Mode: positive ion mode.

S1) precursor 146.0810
55.0548 2
62.9294 6
64.9275 13
69.0338 4 C4H5O+ (C2H7NO2 lost)
71.0494 4 C4H7O+ (C2H5NO2 lost)
76.0395 2
81.0143 4
81.0337 4
82.0652 13 C5H8N+ (CH2O2 + H2O lost)
83.0492 4
84.0445 2
85.0282 4 C4H5O2+ (C2H7NO lost)
86.0601 100 C4H8NO+ (C2H4O2 lost)
87.0441 9 C4H7O2+ (C2H5NO lost)
87.0634 2
90.0195 3
99.0440 12 C5H7O2+ (CH5NO lost)
99.0996 3
100.0756 71 C5H10NO+ (CH2O2 lost)
100.1120 4
101.0595 3
101.0790 3
103.9555 2
104.0706 5 C4H10NO2+ (C2H2O lost)
105.9536 7
111.0437 3
118.0649 3
121.9661 22
122.0191 2
122.9705 3
123.9643 72
127.0389 3
128.0705 10 C6H10NO2+ (H2O lost)
146.0811 59 C6H12NO3+ precursor
Interpretation: Likely formula C6H11NO3 ([M+H]+, ion C6H12NO3+). RT 418 s.

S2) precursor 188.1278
55.0547 30 C4H7+ (C5H11NO3 lost)
69.0338 10 C4H5O+ (C5H13NO2 lost)
69.0703 11 C5H9+ (C4H9NO3 lost)
72.0446 12 C3H6NO+ (C6H12O2 lost)
81.0338 10 C5H5O+ (C4H13NO2 lost)
83.0492 10 C5H7O+ (C4H11NO2 lost)
83.0856 47 C6H11+ (C3H7NO3 lost)
84.0446 16 C4H6NO+ (C5H12O2 lost)
86.0601 10 C4H8NO+ (C5H10O2 lost)
88.0216 30
97.1011 100 C7H13+ (C2H5NO3 lost)
98.0599 10 C5H8NO+ (C4H10O2 lost)
100.0755 26 C5H10NO+ (C4H8O2 lost)
101.0597 13 C5H9O2+ (C4H9NO lost)
107.0857 16 C8H11+ (CH7NO3 lost)
111.0442 11 C6H7O2+ (C3H11NO lost)
114.0548 50 C5H8NO2+ (C4H10O lost)
114.0910 11 C6H12NO+ (C3H6O2 lost)
116.9514 12
118.9492 14
119.9574 11
120.9650 15
121.9728 49
123.0802 11 C8H11O+ (CH7NO2 lost)
125.0958 54 C8H13O+ (CH5NO2 lost)
128.0708 38 C6H10NO2+ (C3H8O lost)
128.1070 14 C7H14NO+ (C2H4O2 lost)
129.0548 28 C6H9O3+ (C3H9N lost)
136.9599 14
142.0320 12
142.0865 31 C7H12NO2+ (C2H6O lost)
142.1227 28 C8H16NO+ (CH2O2 lost)
146.0813 45 C6H12NO3+ (C3H6 lost)
147.0253 33
170.0811 35
170.1170 11 C9H16NO2+ (H2O lost)
Interpretation: The ion is C9H18NO3+. RT 423 s.

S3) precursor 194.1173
58.0655 18 C3H8N+ (C8H8O2 lost)
70.0654 1
76.0396 1
91.0540 2 C7H7+ (C4H9NO2 lost)
91.9640 4
98.9865 3
105.0334 4 C7H5O+ (C4H11NO lost)
107.0489 4 C7H7O+ (C4H9NO lost)
111.9682 6
112.9668 7
116.9968 4
119.0489 1
120.0803 3 C8H10N+ (C3H6O2 lost)
125.9638 3
129.9789 3
130.9770 2
135.0085 6
135.0440 56 C8H7O2+ (C3H9N lost)
136.0392 1
136.0757 1
137.0708 1
148.0756 3 C9H10NO+ (C2H6O lost)
149.0597 3 C9H9O2+ (C2H7N lost)
152.0819 1
152.9336 6
152.9739 4
153.0657 23
155.9747 1
166.0859 6 C9H12NO2+ (C2H4 lost)
170.9446 20
170.9840 2
177.0543 1
188.9560 1
194.1174 100 C11H16NO2+ precursor
Interpretation: The ion is C11H16NO2+. RT 426 s.

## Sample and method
Source: Homo sapiens
MS platform: Q Exactive
Study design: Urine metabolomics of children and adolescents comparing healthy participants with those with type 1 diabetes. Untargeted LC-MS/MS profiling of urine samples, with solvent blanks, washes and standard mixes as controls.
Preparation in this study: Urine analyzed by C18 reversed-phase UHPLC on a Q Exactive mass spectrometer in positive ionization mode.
Method: C18 RP-UHPLC positive mode, Q Exactive
Clinical group: type 1 diabetes
Material: urine
Data set: SEED Grants - - Urine
